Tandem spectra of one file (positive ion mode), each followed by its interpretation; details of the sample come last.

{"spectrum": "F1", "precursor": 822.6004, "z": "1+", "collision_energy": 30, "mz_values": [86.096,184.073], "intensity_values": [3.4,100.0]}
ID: Tentative composition C47H85NO8P+. It comes off at 11.6 min.

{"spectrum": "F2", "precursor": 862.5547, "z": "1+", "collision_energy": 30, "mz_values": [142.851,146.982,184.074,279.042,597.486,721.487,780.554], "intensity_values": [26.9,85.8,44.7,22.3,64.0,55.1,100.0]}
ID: Unknown. It comes off at 11.6 min.

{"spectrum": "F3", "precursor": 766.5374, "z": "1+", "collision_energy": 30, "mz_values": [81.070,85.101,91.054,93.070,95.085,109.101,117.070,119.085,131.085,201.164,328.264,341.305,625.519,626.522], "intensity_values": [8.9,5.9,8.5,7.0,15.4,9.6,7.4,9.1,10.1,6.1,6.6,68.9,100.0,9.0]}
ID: Lipid: PE 38:5 (C43H76NO8P, [M+H]+). It comes off at 12.6 min.

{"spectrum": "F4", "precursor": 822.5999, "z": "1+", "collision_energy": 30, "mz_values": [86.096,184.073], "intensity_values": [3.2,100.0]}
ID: Tentative composition C47H85NO8P+. It comes off at 12.1 min.

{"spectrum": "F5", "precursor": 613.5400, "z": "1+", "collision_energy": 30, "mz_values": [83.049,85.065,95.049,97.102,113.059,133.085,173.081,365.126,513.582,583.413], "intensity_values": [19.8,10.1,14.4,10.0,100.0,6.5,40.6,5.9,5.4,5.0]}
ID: Likely formula C37H72O6 ([M+H]+, ion C37H73O6+). (p = 0.84). It comes off at 11.8 min.
Ranked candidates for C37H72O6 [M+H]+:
- CC(=O)OC1CC(O)C(OC(C)CCCCCCCCCCCCCCCCCCCCCCCCCC(C)O)OC1C (in silico): 0.10
- other: 0.90

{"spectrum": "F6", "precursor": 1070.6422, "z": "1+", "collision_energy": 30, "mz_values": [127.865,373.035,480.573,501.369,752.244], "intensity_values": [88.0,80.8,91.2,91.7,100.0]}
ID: Not annotated. It comes off at 12.6 min.

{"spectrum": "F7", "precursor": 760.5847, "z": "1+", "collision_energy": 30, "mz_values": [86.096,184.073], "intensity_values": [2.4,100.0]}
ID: Likely formula C42H82NO8P ([M+H]+, ion C42H83NO8P+). Likely class: Glycerophospholipids. (p = 0.94). It comes off at 12.6 min.

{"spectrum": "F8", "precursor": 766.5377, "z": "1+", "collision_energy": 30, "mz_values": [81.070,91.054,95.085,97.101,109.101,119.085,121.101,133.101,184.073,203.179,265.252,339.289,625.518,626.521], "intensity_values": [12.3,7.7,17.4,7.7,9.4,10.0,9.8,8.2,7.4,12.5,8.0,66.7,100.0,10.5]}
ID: Ion formula C43H77NO8P+; adduct and structure open. Likely class: Glycerophospholipids. (p = 1.00). It comes off at 11.8 min.

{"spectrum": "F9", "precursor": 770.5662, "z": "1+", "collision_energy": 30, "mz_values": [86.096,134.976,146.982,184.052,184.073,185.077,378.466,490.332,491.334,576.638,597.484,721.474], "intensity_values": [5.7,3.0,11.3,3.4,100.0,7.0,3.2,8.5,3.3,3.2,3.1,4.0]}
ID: Likely formula C43H80NO8P ([M+H]+, ion C43H81NO8P+). Likely class: Glycerophospholipids. (p = 0.94). It comes off at 11.6 min.

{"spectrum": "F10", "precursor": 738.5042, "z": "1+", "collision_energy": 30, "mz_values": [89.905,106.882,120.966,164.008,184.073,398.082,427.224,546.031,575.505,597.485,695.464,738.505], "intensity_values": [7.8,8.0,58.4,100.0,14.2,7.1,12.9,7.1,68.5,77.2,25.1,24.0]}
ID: Ion formula C39H74NNaO8P+; adduct and structure open. Likely class: Glycerophospholipids. (p = 0.95). It comes off at 12.3 min.

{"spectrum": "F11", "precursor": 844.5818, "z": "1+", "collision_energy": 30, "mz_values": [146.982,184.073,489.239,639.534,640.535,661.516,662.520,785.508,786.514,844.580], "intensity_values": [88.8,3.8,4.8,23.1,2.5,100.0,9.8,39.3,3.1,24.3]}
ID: Likely formula C47H84NO8P ([M+Na]+, ion C47H84NNaO8P+). Likely class: Glycerophospholipids. (p = 0.98). It comes off at 12.1 min.

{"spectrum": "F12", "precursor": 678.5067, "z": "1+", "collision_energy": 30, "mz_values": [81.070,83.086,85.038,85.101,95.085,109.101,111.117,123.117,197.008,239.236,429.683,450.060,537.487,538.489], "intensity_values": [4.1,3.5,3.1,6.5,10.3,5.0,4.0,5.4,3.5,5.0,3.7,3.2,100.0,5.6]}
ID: phosphatidylethanolamine; PE 31:0; C36H72NO8P; [M+H]+. Only the total of carbons and double bonds is known. It comes off at 12.1 min.

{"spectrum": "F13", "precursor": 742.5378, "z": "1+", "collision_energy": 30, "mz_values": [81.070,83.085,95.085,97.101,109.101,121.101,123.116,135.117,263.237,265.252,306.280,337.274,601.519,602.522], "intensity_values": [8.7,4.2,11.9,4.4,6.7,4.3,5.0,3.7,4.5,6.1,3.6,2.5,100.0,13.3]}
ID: [M+H]+ of PE 36:3, C41H76NO8P (rule-based lipid annotation). It comes off at 12.1 min.

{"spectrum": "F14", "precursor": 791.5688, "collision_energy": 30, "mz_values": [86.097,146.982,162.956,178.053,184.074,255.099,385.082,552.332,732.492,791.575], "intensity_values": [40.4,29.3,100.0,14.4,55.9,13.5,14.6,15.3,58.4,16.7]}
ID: Unassigned. It comes off at 11.9 min.

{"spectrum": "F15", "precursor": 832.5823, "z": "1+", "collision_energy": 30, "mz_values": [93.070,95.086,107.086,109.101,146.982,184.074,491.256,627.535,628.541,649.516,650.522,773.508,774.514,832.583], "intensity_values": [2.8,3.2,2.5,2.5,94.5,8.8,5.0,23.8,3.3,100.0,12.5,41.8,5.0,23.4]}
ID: Likely formula C46H84NO8P ([M+Na]+, ion C46H84NNaO8P+). Likely class: Glycerophospholipids. (p = 0.94). It comes off at 12.0 min.

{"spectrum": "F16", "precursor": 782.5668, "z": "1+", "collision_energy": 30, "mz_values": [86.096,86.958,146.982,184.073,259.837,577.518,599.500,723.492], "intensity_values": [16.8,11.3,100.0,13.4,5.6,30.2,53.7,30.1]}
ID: [M+Na]+ of PC 34:1, C42H82NO8P. (p = 0.96). It comes off at 12.7 min.

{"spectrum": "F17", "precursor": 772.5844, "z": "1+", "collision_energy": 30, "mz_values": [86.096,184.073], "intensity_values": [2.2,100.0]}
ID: Likely formula C43H82NO8P ([M+H]+, ion C43H83NO8P+). Likely class: Glycerophospholipids. (p = 0.99). It comes off at 12.4 min.

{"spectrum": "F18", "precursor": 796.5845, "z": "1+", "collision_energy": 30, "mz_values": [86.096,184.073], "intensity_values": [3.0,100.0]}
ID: Tentative composition C45H83NO8P+. It comes off at 11.7 min.

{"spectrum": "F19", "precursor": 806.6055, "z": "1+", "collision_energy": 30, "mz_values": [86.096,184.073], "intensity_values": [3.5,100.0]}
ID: Ion formula C47H85NO7P+; adduct and structure open. Likely class: Glycerophospholipids. (p = 0.99). It comes off at 12.6 min.

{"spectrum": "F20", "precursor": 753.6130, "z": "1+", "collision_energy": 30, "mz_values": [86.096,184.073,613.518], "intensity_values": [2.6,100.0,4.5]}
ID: Unassigned. It comes off at 12.3 min.

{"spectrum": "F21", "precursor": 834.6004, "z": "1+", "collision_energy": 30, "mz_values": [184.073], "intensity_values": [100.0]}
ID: [M+H]+ of PC 40:6, C48H84NO8P. (p = 0.98). It comes off at 11.7 min.

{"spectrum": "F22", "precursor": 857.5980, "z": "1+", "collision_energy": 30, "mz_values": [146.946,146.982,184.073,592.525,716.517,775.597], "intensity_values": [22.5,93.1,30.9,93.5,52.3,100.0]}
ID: No confident match or formula. It comes off at 11.9 min.

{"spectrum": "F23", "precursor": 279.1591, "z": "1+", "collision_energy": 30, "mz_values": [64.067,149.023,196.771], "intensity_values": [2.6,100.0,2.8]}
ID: Ion formula C16H23O4+; adduct and structure open. Likely class: Benzene and substituted derivatives. (p = 0.97). It comes off at 11.7 min.
Ranked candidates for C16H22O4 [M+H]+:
- Dibutyl phthalate, CCCCOC(=O)c1ccccc1C(=O)OCCCC: 0.26
- Diisobutyl phthalate, CC(C)COC(=O)c1ccccc1C(=O)OCC(C)C: 0.05
- Octyl hydrogen phthalate, CCCCCCCCOC(=O)c1ccccc1C(=O)O: 0.05
- other: 0.64

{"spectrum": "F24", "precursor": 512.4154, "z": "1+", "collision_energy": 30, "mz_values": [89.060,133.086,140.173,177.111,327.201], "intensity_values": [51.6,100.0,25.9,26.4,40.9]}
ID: Likely formula C26H54O8 ([M+NH4]+, ion C26H58NO8+). Likely class: Organooxygen compounds. (p = 0.94). It comes off at 12.5 min.
Ranked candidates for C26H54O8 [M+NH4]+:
- Dodecylheptaglycol, CCCCCCCCCCCCOCCOCCOCCOCCOCCOCCOCCO: 0.28
- CCCCCCCCCCC(C)OCCOCCOCCOCCOCCOCCOCCO (in silico): 0.05
- other: 0.67

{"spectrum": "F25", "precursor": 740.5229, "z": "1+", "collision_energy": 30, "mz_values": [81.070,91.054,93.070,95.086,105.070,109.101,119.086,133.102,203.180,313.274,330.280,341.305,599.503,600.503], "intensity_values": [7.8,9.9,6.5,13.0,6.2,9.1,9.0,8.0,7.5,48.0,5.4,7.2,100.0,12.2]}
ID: Level 3: PE 36:4 | C41H74NO8P | [M+H]+. Sum composition; the individual chains are not resolved. It comes off at 11.6 min.

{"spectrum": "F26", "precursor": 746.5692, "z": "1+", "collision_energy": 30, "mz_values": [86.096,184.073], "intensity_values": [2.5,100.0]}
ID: Likely formula C41H80NO8P ([M+H]+, ion C41H81NO8P+). Likely class: Glycerophospholipids. (p = 0.96). It comes off at 12.3 min.

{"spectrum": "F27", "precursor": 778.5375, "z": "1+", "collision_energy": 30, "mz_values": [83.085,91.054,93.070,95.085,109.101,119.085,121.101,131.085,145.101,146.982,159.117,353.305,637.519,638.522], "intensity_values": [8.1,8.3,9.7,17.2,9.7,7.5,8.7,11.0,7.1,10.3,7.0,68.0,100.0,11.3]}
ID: Ion formula C44H77NO8P+; adduct and structure open. Likely class: Glycerophospholipids. (p = 1.00). It comes off at 11.8 min.

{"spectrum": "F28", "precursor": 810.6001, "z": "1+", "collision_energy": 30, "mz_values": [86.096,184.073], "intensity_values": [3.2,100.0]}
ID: Likely formula C46H84NO8P ([M+H]+, ion C46H85NO8P+). Likely class: Glycerophospholipids. (p = 1.00). It comes off at 12.1 min.

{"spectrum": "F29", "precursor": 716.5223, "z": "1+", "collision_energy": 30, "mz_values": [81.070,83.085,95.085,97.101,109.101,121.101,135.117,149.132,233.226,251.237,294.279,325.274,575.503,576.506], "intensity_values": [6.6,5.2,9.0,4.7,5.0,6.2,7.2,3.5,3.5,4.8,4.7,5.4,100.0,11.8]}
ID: Level 3: PE 34:2 | C39H74NO8P | [M+H]+. Sum composition; the individual chains are not resolved. It comes off at 12.3 min.

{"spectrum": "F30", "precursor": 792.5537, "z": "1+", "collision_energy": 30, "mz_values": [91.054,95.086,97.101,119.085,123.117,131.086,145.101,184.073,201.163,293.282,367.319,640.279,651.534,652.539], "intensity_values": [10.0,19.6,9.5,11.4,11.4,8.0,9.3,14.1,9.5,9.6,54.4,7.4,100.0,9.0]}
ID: Ion formula C45H79NO8P+; adduct and structure open. Likely class: Glycerophospholipids. (p = 1.00). It comes off at 12.5 min.

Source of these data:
Organism or sample type: Caenorhabditis elegans
Acquired on: Thermo Orbitrap ID-X Tribrid
Medium: NGM plates with OP50, 51 mM NaCl
Material: whole worms (day 1 adults)
Time: day 1 adult
Genotype: osm-8(dr170) mutant
Method: positive mode lipidomics, C18
Run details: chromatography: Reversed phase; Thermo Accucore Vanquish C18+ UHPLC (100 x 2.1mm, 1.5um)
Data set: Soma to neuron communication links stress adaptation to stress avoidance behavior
